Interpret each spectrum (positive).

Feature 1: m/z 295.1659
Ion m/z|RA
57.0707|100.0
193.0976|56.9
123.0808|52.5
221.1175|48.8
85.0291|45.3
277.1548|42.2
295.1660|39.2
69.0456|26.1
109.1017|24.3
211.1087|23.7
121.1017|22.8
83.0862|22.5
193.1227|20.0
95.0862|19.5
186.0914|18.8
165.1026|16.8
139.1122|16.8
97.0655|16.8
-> Fragment formulas: 193.0976 C10H13N2O2+, 123.0808 C8H11O+, 57.0707 C4H9+. Ion formula probably C15H23N2O4+. RT 1459 s.
Candidates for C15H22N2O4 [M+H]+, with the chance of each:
CC1CCC(c2nnc(CC3(CC(=O)O)CCCC3)o2)O1, p=0.15
something else, p=0.85

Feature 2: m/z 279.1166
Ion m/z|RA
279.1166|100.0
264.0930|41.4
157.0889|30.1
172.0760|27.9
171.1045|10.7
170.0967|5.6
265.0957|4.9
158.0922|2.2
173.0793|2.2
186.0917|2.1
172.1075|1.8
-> Ion formula C14H19N2O2S+; adduct and structure open. RT 1470 s.

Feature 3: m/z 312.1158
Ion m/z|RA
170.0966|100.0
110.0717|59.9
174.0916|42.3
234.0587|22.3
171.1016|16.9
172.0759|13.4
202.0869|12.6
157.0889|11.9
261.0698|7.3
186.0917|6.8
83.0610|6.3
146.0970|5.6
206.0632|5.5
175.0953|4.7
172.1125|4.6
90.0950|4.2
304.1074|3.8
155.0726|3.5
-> Peaks explained: 186.0917 C12H12NO+, 172.1125 C12H14N+, 172.0759 C11H10NO+, 146.0970 C10H12N+, 110.0717 C5H8N3+, 83.0610 C4H7N2+. Level 4: C17H17N3OS | [M+H]+. RT 1519 s.

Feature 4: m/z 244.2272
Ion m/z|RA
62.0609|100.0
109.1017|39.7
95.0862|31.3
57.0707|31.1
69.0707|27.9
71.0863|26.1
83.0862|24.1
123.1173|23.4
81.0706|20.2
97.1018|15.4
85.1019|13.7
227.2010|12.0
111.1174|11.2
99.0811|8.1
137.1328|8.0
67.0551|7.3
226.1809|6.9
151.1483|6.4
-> Level 3: NAE 12:0 | C14H29NO2 | [M+H]+. RT 1537 s.

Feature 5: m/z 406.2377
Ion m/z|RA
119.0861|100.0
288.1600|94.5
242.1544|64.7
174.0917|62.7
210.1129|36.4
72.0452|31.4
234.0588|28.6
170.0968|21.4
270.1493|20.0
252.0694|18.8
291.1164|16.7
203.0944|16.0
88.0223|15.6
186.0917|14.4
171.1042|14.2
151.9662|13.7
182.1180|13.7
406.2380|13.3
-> Ion formula probably C26H32NO3+. RT 1503 s.

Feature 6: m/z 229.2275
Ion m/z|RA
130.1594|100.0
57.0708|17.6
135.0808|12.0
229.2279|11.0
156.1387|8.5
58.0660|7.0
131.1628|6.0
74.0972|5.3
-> C13H29N2O+; most likely C13H28N2O as [M+H]+. No structure assigned. RT 1530 s.
Candidates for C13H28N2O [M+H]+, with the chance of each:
1,1,3-tributylurea, CCCCNC(=O)N(CCCC)CCCC, p=0.28
something else, p=0.72

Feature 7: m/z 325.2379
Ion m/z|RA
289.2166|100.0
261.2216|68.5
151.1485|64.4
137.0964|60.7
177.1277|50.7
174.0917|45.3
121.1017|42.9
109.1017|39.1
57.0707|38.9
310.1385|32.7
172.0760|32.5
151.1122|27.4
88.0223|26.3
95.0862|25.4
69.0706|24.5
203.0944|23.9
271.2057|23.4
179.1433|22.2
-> Fragments: 289.2166 C19H29O2+, 261.2216 C18H29O+, 151.1485 C11H19+, 137.0964 C9H13O+. Ion formula C19H33O4+; adduct and structure open. RT 1550 s.

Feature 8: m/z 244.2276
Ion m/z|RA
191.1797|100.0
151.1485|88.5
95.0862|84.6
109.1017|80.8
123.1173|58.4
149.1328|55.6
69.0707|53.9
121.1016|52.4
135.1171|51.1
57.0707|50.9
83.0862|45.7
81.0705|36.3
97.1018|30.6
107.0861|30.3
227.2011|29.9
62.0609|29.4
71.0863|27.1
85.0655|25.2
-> Fragments: 191.1797 C14H23+, 151.1485 C11H19+, 149.1328 C11H17+, 123.1173 C9H15+, 109.1017 C8H13+, 95.0862 C7H11+. Ion formula C14H30NO2+; adduct and structure open. RT 1466 s.

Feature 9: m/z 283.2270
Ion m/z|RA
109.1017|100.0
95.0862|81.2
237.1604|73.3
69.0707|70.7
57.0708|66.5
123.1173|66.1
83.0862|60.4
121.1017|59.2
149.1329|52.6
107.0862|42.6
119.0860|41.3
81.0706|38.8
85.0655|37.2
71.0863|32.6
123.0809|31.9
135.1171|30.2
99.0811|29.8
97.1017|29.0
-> Fragments: 109.1017 C8H13+, 95.0862 C7H11+. C17H31O3+; most likely C17H30O3 as [M+H]+. No structure assigned. RT 1502 s.

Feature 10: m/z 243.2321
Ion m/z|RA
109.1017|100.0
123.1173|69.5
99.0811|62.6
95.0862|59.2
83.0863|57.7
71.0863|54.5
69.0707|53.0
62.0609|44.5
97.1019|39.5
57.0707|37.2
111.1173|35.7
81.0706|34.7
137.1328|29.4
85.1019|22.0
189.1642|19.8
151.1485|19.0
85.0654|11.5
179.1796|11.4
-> C15H31O2+; most likely C15H30O2 as [M+H]+. No structure assigned. RT 1523 s.

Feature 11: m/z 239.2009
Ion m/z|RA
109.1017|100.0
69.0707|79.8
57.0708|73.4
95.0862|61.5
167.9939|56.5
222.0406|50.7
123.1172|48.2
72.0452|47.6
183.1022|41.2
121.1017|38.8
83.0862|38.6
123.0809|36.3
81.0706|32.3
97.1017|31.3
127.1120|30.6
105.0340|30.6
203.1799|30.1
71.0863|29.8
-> Ion formula C15H27O2+; adduct and structure open. RT 1468 s.

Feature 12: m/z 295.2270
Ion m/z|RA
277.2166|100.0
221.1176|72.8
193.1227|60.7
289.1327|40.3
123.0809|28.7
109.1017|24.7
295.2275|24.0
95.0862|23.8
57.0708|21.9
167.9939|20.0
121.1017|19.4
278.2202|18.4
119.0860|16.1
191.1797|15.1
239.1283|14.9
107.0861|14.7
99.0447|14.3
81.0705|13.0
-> C18H31O3+; most likely C18H30O3 as [M+H]+. No structure assigned. RT 1564 s.

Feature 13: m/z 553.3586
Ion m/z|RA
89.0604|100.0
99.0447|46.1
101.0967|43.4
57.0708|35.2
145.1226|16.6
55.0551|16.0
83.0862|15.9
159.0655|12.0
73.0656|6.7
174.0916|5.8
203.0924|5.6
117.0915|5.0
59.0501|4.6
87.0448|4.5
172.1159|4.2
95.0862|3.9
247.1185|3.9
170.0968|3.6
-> Ion formula C27H53O11+; adduct and structure open. This ion alone may not settle the call. RT 1558 s.

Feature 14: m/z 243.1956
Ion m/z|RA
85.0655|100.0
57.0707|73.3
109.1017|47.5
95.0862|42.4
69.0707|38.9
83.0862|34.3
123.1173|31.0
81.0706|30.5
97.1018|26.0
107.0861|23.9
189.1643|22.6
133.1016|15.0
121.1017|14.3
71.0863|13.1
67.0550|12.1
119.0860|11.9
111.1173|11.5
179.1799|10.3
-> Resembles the [M+H-H2O]+ spectrum of 9,10-Dihydroxystearic acid (CCCCCCCCC(O)C(O)CCCCCCCC(=O)O, m/z 299.2581); the precursor differs by -C4H8. Ion formula C14H27O3+. The scaffold is a hypothesis. RT 1497 s.

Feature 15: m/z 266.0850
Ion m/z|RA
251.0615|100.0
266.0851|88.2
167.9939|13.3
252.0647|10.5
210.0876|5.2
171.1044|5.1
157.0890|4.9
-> C13H16NO3S+; most likely C13H15NO3S as [M+H]+. No structure assigned. RT 1466 s.
Candidates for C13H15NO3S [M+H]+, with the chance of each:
methyl 5-(dimethylamino)naphthalene-1-sulfonate, COS(=O)(=O)c1cccc2c(N(C)C)cccc12, p=0.11
something else, p=0.89

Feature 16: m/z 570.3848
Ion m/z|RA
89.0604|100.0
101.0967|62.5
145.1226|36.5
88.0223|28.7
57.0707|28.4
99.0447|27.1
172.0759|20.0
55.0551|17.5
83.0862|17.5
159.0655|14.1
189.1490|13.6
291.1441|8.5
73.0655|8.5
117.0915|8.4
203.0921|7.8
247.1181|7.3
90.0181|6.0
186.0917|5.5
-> Fragment formulas: 145.1226 C8H17O2+, 101.0967 C6H13O+, 89.0604 C4H9O2+, 57.0707 C4H9+. Ion formula C27H56NO11+; adduct and structure open. RT 1556 s.

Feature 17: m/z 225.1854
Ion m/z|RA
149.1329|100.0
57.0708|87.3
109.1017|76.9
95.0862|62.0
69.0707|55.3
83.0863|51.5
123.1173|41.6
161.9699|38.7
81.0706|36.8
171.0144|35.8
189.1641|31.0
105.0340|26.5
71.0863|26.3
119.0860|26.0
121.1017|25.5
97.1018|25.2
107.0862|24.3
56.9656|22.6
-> Ion formula C14H25O2+; adduct and structure open. RT 1461 s.

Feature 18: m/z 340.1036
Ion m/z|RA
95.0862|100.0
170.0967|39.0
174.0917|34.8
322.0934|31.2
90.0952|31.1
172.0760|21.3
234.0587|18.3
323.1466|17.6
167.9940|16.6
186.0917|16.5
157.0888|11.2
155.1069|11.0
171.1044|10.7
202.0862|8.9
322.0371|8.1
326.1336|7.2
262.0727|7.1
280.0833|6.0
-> Peaks explained: 322.0934 C15H16NO7+, 95.0862 C7H11+. Formula only (level 4): C15H17NO8, [M+H]+. RT 1504 s.

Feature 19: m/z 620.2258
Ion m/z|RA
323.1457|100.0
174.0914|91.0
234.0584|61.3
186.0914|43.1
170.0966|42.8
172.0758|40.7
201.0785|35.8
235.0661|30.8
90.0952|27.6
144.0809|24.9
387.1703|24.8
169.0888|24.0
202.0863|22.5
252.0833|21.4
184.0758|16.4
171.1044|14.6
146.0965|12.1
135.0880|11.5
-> Main product ions: 387.1703 C16H24FN4O6+, 146.0965 C10H12N+, 144.0809 C10H10N+. Formula only (level 4): C30H30FN7O7, [M+H]+. RT 1479 s.

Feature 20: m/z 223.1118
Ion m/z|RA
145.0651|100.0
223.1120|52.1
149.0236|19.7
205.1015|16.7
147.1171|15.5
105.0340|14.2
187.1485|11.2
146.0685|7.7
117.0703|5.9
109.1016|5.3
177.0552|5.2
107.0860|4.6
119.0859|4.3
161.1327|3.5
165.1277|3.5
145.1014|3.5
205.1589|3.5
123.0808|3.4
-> Ion formula C16H15O+; adduct and structure open. RT 1546 s.

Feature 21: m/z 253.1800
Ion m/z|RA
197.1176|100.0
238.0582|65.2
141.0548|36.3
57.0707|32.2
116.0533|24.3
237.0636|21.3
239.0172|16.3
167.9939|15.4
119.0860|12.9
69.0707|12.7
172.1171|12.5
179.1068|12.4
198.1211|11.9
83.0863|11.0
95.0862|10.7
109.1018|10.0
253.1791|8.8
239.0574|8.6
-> Peaks explained: 197.1176 C11H17O3+, 141.0548 C7H9O3+. Ion formula C15H25O3+; adduct and structure open. RT 1559 s.

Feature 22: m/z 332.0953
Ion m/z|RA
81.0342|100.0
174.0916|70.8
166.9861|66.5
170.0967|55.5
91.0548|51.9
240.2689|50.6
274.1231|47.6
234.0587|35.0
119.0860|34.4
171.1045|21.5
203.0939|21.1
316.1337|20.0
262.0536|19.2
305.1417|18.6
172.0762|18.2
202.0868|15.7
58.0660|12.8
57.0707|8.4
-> Ion formula C17H18NO4S+; adduct and structure open. This ion alone may not settle the call. RT 1559 s.

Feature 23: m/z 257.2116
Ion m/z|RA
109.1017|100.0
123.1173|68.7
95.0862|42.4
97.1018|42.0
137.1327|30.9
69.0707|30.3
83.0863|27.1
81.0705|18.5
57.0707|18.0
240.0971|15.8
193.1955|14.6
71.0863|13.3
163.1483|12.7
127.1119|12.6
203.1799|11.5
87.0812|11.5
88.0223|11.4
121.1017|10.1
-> C15H29O3+; most likely C15H28O3 as [M+H]+. No structure assigned. RT 1464 s.

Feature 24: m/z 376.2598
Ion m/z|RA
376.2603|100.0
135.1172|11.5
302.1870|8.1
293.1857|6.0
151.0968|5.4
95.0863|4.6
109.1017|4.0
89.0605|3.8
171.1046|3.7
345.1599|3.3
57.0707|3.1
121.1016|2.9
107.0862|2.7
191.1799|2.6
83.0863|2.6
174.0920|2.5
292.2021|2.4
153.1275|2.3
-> Fragments: 302.1870 C17H24N3O2+, 135.1172 C10H15+, 109.1017 C8H13+, 95.0863 C7H11+. C21H34N3O3+; most likely C21H33N3O3 as [M+H]+. No structure assigned. RT 1462 s.
Candidates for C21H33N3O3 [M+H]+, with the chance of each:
CC(C)(C)C(=O)Nc1cc(NC(=O)C(C)(C)C)cc(NC(=O)C(C)(C)C)c1, p=0.39
N-[3,5-bis(2-methylbutanoylamino)phenyl]-2-methylbutanamide, CCC(C)C(=O)Nc1cc(NC(=O)C(C)CC)cc(NC(=O)C(C)CC)c1, p=0.05
something else, p=0.56

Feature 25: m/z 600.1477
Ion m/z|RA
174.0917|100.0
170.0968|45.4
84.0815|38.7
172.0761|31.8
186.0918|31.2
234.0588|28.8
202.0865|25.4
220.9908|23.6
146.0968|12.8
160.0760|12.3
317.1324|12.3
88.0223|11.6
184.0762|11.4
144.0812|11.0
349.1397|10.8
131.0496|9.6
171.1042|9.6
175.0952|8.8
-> Fragments: 172.0761 C11H10NO+, 160.0760 C10H10NO+, 146.0968 C10H12N+, 144.0812 C10H10N+, 88.0223 C3H6NS+, 84.0815 C5H10N+. Formula C29H22FN7O5S ([M+H]+), rings plus double bonds: 22. No structure assigned. RT 1481 s.

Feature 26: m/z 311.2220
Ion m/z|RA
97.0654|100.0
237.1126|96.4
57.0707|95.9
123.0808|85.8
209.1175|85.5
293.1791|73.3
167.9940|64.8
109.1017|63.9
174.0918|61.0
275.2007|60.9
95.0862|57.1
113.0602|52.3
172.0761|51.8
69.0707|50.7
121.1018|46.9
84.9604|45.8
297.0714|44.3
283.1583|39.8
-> Peaks explained: 209.1175 C12H17O3+, 123.0808 C8H11O+, 97.0654 C6H9O+, 57.0707 C4H9+. Ion formula C18H31O4+; adduct and structure open. RT 1458 s.

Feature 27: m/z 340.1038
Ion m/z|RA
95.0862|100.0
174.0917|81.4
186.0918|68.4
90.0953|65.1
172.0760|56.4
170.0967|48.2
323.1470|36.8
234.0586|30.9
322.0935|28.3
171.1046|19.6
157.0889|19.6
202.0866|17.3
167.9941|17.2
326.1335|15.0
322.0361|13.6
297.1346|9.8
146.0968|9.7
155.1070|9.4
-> Level 4: C15H17NO8 | [M+H]+. RT 1472 s.

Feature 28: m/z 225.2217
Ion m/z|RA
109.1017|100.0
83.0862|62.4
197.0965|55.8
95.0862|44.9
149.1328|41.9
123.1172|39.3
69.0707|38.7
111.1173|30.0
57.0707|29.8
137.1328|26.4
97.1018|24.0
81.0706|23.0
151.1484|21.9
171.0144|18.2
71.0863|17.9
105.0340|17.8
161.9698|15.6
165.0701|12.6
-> C15H29O+; most likely C15H28O as [M+H]+. No structure assigned. RT 1474 s.

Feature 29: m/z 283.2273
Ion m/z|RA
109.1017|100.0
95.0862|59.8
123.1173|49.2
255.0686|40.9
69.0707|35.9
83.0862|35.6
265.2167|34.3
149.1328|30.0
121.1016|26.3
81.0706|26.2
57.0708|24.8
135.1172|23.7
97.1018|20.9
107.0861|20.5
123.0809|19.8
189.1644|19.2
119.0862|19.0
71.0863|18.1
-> Fragment formulas: 123.1173 C9H15+, 109.1017 C8H13+, 95.0862 C7H11+, 69.0707 C5H9+. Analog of FA 16:1; mass difference +27.9949, +CO. Likely C17H30O3, observed as [M+H]+. The formula is firmer than the structure. RT 1551 s.

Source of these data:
Source given for the study: environmental samples
Sample metadata: material: fracking fluid; method: amino acid targeted analysis
Data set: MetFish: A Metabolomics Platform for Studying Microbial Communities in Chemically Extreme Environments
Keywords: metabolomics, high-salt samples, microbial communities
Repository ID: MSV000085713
